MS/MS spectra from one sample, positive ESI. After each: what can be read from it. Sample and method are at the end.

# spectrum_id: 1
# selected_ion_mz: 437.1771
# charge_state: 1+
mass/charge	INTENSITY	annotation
271.130	99	C17H19O3+ loss of C5H10O6
285.109	89	C17H17O4+ loss of C5H12O5
299.125	138	C18H19O4+ loss of C4H10O5
313.140	118	C19H21O4+ loss of C3H8O5
317.135	92	C18H21O5+ loss of C4H8O4
327.120	116	C19H19O5+ loss of C3H10O4
327.156	90	C20H23O4+ loss of C2H6O5
331.150	99	C19H23O5+ loss of C3H6O4
341.135	141	C20H21O5+ loss of C2H8O4
341.171	92	C21H25O4+ loss of CH4O5
345.130	105	C19H21O6+ loss of C3H8O3
359.145	185	C20H23O6+ loss of C2H6O3
373.161	109	C21H25O6+ loss of CH2O2 + H2O
377.155	137	C20H25O7+ loss of C2H4O2
387.140	148	C21H23O7+ loss of CH6O2
387.177	102
391.172	102	C21H27O7+ loss of CH2O2
401.156	106	C22H25O7+ loss of 2 H2O
405.151	203	C21H25O8+ loss of CH4O
419.167	217	C22H27O8+ loss of H2O
419.202	116
437.175	1000	C22H29O9+ (precursor)
Interpretation: Likely formula C22H28O9 ([M+H]+, ion C22H29O9+). (p = 0.91). Elutes at 6.0 min.

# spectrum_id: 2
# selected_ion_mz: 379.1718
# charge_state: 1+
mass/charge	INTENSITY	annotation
227.104	153	C15H15O2+ loss of C5H12O5
241.120	198	C16H17O2+ loss of C4H10O5
255.135	189	C17H19O2+ loss of C3H8O5
259.130	173	C16H19O3+ loss of C4H8O4
269.114	138	C17H17O3+ loss of C3H10O4
273.108	125	C16H17O4+ loss of C4H10O3
273.146	217	C17H21O3+ loss of C3H6O4
283.130	172	C18H19O3+ loss of C2H8O4
287.124	186	C17H19O4+ loss of C3H8O3
287.161	122	C18H23O3+ loss of C2H4O4
301.104	123	C17H17O5+ loss of C3H10O2
301.140	366	C18H21O4+ loss of C2H6O3
315.155	195	C19H23O4+ loss of CH2O2 + H2O
319.150	209	C18H23O5+ loss of C2H4O2
329.135	249	C19H21O5+ loss of CH6O2
333.129	118	C18H21O6+ loss of C2H6O
333.165	203	C19H25O5+ loss of CH2O2
343.151	148	C20H23O5+ loss of 2 H2O
347.107	162
347.144	257
361.161	356	C20H25O6+ loss of H2O
379.170	1000	C20H27O7+ (precursor)
Interpretation: Likely formula C20H26O7 ([M+H]+, ion C20H27O7+). (p = 0.91). Elutes at 6.0 min.

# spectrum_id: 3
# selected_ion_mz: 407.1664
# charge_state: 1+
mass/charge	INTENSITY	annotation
241.120	94	C16H17O2+ loss of C5H10O6
255.099	71	C16H15O3+ loss of C5H12O5
255.135	90	C17H19O2+ loss of C4H8O6
269.114	113	C17H17O3+ loss of C4H10O5
283.130	112	C18H19O3+ loss of C3H8O5
287.125	86	C17H19O4+ loss of C4H8O4
301.140	127	C18H21O4+ loss of C3H6O4
311.125	107	C19H19O4+ loss of C2H8O4
315.119	105	C18H19O5+ loss of C3H8O3
315.155	85	C19H23O4+ loss of C2H4O4
329.135	176	C19H21O5+ loss of C2H6O3
329.170	80	C20H25O4+ loss of CH2O4
343.150	99	C20H23O5+ loss of CH2O2 + H2O
347.144	124	C19H23O6+ loss of C2H4O2
357.129	119	C20H21O6+ loss of CH6O2
361.161	110	C20H25O6+ loss of CH2O2
371.145	75	C21H23O6+ loss of 2 H2O
371.181	73
375.139	154
389.156	199	C21H25O7+ loss of H2O
389.192	117
407.164	1000	C21H27O8+ (precursor)
Interpretation: The ion is C21H27O8+. Possibly formed in the source. (p = 1.00). Elutes at 6.0 min.

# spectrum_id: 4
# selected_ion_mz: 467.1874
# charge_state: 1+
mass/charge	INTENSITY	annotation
269.114	116	C17H17O3+ loss of C6H14O7
311.125	134
325.140	113	C20H21O4+ loss of C3H10O6
329.135	173	C19H21O5+ loss of C4H10O5
339.119	127	C20H19O5+ loss of C3H12O5
343.150	143	C20H23O5+ loss of C3H8O5
357.129	169	C20H21O6+ loss of C3H10O4
371.145	186	C21H23O6+ loss of C2H8O4
371.182	112	C22H27O5+ loss of CH4O5
375.140	161	C20H23O7+ loss of C3H8O3
389.156	273	C21H25O7+ loss of C2H6O3
399.140	130	C22H23O7+ loss of CH8O3
403.171	145	C22H27O7+ loss of CH2O2 + H2O
407.166	130	C21H27O8+ loss of C2H4O2
417.151	250	C22H25O8+ loss of CH6O2
417.187	112
431.166	117	C23H27O8+ loss of 2 H2O
431.202	117
435.161	255	C22H27O9+ loss of CH4O
449.177	272	C23H29O9+ loss of H2O
449.212	130
467.185	1000	C23H31O10+ (precursor)
Interpretation: Likely formula C23H30O10 ([M+H]+, ion C23H31O10+). (p = 0.87). Elutes at 6.0 min.

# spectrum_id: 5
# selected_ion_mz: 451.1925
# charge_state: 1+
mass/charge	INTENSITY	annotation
313.140	135	C19H21O4+ loss of C4H10O5
327.120	93
327.156	126	C20H23O4+ loss of C3H8O5
341.135	125	C20H21O5+ loss of C3H10O4
345.166	90	C20H25O5+ loss of C3H6O4
355.150	186	C21H23O5+ loss of C2H8O4
359.145	126	C20H23O6+ loss of C3H8O3
373.125	105	C20H21O7+ loss of C3H10O2
373.161	225	C21H25O6+ loss of C2H6O3
383.145	99	C22H23O6+ loss of CH8O3
387.140	105	C21H23O7+ loss of C2H8O2
387.177	146	C22H27O6+ loss of CH2O2 + H2O
391.135	125	C20H23O8+ loss of C3H8O
391.171	120	C21H27O7+ loss of C2H4O2
401.156	192	C22H25O7+ loss of CH6O2
405.187	125	C22H29O7+ loss of CH2O2
415.171	131	C23H27O7+ loss of 2 H2O
419.129	147
419.167	184	C22H27O8+ loss of CH4O
433.145	132
433.182	236	C23H29O8+ loss of H2O
451.190	1000	C23H31O9+ (precursor)
Interpretation: Likely formula C23H30O9 ([M+H]+, ion C23H31O9+). (p = 0.88). Elutes at 6.0 min.

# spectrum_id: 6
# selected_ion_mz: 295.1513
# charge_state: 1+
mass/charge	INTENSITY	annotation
133.100	97	C10H13+ loss of C6H10O5
151.074	240	C9H11O2+ loss of C7H12O3
161.094	96	C11H13O+ loss of C5H10O4
175.073	118	C11H11O2+ loss of C5H12O3
175.110	129	C12H15O+ loss of C4H8O4
179.068	500	C10H11O3+ loss of C6H12O2
189.089	125	C12H13O2+ loss of C4H10O3
189.125	130	C13H17O+ loss of C3H6O4
203.068	104
203.104	110	C13H15O2+ loss of C3H8O3
207.063	166	C11H11O4+ loss of C5H12O
211.094	540	C11H15O4+ loss of C5H8O
217.120	195	C14H17O2+ loss of C2H6O3
231.135	139	C15H19O2+ loss of CH2O2 + H2O
235.094	114	C13H15O4+ loss of C3H8O
235.130	193	C14H19O3+ loss of C2H4O2
245.115	115	C15H17O3+ loss of CH6O2
249.146	98	C15H21O3+ loss of CH2O2
259.130	119	C16H19O3+ loss of 2 H2O
263.125	236	C15H19O4+ loss of CH4O
277.140	184	C16H21O4+ loss of H2O
295.150	1000	C16H23O5+ (precursor)
Interpretation: Likely formula C16H22O5 ([M+H]+, ion C16H23O5+). (p = 0.77). Elutes at 6.0 min.

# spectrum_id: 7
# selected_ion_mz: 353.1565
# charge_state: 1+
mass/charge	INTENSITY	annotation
173.094	260	C12H13O+ loss of C6H12O6
187.110	265	C13H15O+ loss of C5H10O6
201.089	232	C13H13O2+ loss of C5H12O5
204.100	200
205.120	187	C13H17O2+ loss of C5H8O5
215.104	414	C14H15O2+ loss of C4H10O5
219.099	256	C13H15O3+ loss of C5H10O4
229.120	278	C15H17O2+ loss of C3H8O5
233.115	375	C14H17O3+ loss of C4H8O4
243.099	314	C15H15O3+ loss of C3H10O4
247.130	306	C15H19O3+ loss of C3H6O4
257.114	320	C16H17O3+ loss of C2H8O4
261.109	296	C15H17O4+ loss of C3H8O3
275.125	516	C16H19O4+ loss of C2H6O3
289.140	249	C17H21O4+ loss of CH2O2 + H2O
293.135	369	C16H21O5+ loss of C2H4O2
303.119	284	C17H19O5+ loss of CH6O2
307.150	277	C17H23O5+ loss of CH2O2
317.171	196
321.129	355
335.145	383	C18H23O6+ loss of H2O
353.154	1000	C18H25O7+ (precursor)
Interpretation: The ion is C18H25O7+. (p = 1.00). Elutes at 6.0 min.

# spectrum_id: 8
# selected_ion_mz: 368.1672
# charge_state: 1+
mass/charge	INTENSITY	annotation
220.094	69	C12H14NO3+ loss of C6H12O4
262.104	1000	C14H16NO4+ loss of C4H10O3
294.130	292	C15H20NO5+ loss of C3H6O2
304.114	75	C16H18NO5+ loss of C2H8O2
333.166	56
336.140	120	C17H22NO6+ loss of CH4O
351.140	48	C18H23O7+ loss of NH3
351.177	54
368.168	206	C18H26NO7+ (precursor)
Interpretation: The ion is C18H26NO7+. (p = 1.00). Elutes at 6.0 min.

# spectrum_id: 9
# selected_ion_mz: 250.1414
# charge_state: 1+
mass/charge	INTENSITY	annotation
134.095	72	C9H12N+ loss of C5H8O3
148.111	32	C10H14N+ loss of C4H6O3
162.090	105	C10H12NO+ loss of C4H8O2
162.126	85	C11H16N+ loss of C3H4O3
172.110	39	C12H14N+ loss of C2H6O3
176.105	63	C11H14NO+ loss of C3H6O2
190.121	401	C12H16NO+ loss of C2H4O2
191.128	126	C12H17NO+•
218.079	18
218.115	18	C13H16NO2+ loss of CH4O
232.130	19	C14H18NO2+ loss of H2O
250.141	1000	C14H20NO3+ (precursor)
Interpretation: The ion is C14H20NO3+. (p = 1.00). Elutes at 6.1 min.

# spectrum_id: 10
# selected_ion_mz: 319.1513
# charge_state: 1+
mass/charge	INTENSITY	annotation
157.099	178	C12H13+ loss of C6H10O5
171.115	184	C13H15+ loss of C5H8O5
173.094	110	C12H13O+ loss of C6H10O4
185.094	119	C13H13O+ loss of C5H10O4
185.130	129	C14H17+ loss of C4H6O5
199.110	304	C14H15O+ loss of C4H8O4
213.089	156	C14H13O2+ loss of C4H10O3
213.125	347	C15H17O+ loss of C3H6O4
217.120	121	C14H17O2+ loss of C4H6O3
227.104	111	C15H15O2+ loss of C3H8O3
227.141	167	C16H19O+ loss of C2H4O4
231.135	166	C15H19O2+ loss of C3H4O3
241.120	485	C16H17O2+ loss of C2H6O3
245.114	135	C15H17O3+ loss of C3H6O2
255.135	478	C17H19O2+ loss of CH2O2 + H2O
259.093	266	C15H15O4+ loss of C3H8O
259.130	451	C16H19O3+ loss of C2H4O2
273.145	297	C17H21O3+ loss of CH2O2
283.130	219	C18H19O3+ loss of 2 H2O
287.123	120
301.140	899	C18H21O4+ loss of H2O
319.149	1000	C18H23O5+ (precursor)
Interpretation: The ion is C18H23O5+. (p = 1.00). Elutes at 6.1 min.

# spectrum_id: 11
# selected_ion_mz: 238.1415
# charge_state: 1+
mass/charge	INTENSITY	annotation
120.080	8	C8H10N+ loss of C5H10O3
130.064	7	C9H8N+ loss of C4H12O3
146.059	13
146.095	15	C10H12N+ loss of C3H8O3
147.103	5
148.074	10	C9H10NO+ loss of C4H10O2
160.110	21	C11H14N+ loss of C2H6O3
164.105	21	C10H14NO+ loss of C3H6O2
178.084	11	C10H12NO2+ loss of C3H8O
178.121	6	C11H16NO+ loss of C2H4O2
182.079	10	C9H12NO3+ loss of C4H8
192.100	6	C11H14NO2+ loss of C2H6O
195.087	11
204.100	7	C12H14NO2+ loss of CH6O
220.131	120	C13H18NO2+ loss of H2O
222.110	115	C12H16NO3+ loss of CH4
238.141	1000	C13H20NO3+ (precursor)
Interpretation: Likely formula C13H19NO3 ([M+H]+, ion C13H20NO3+). (p = 0.88). Elutes at 6.1 min.

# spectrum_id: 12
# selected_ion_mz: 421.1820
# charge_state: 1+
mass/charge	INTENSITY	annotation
241.119	82	C16H17O2+ loss of C6H12O6
255.135	84	C17H19O2+ loss of C5H10O6
265.119	89
269.114	84	C17H17O3+ loss of C5H12O5
283.130	104	C18H19O3+ loss of C4H10O5
297.146	117	C19H21O3+ loss of C3H8O5
311.124	85	C19H19O4+ loss of C3H10O4
315.156	115	C19H23O4+ loss of C3H6O4
325.140	134	C20H21O4+ loss of C2H8O4
329.135	96	C19H21O5+ loss of C3H8O3
343.115	81	C19H19O6+ loss of C3H10O2
343.150	211	C20H23O5+ loss of C2H6O3
357.166	124	C21H25O5+ loss of CH2O2 + H2O
361.160	133	C20H25O6+ loss of C2H4O2
371.145	137	C21H23O6+ loss of CH6O2
375.175	113	C21H27O6+ loss of CH2O2
385.161	107	C22H25O6+ loss of 2 H2O
389.156	167	C21H25O7+ loss of CH4O
403.135	77
403.171	253	C22H27O7+ loss of H2O
403.208	81
421.180	1000	C22H29O8+ (precursor)
Interpretation: The ion is C22H29O8+. (p = 1.00). Elutes at 6.1 min.

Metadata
Listed for the study as a whole: Synechococcus, environmental samples
Instrument: Orbitrap Fusion
Study design: Interlaboratory comparison of LC-MS analysis of marine dissolved organic matter and algal extracts. Samples include an algal extract, a marine DOM sample and dilutions of the algal extract in the marine DOM matrix, measured in positive mode.
Preparation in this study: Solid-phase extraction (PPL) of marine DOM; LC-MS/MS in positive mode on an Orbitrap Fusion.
Method: positive mode MS2, Orbitrap Fusion
Material: algal extract diluted in marine DOM
Study: DOM Interlab-LCMS 2021 - lab20
Tags: DOM, Inter-Lab study
Accession: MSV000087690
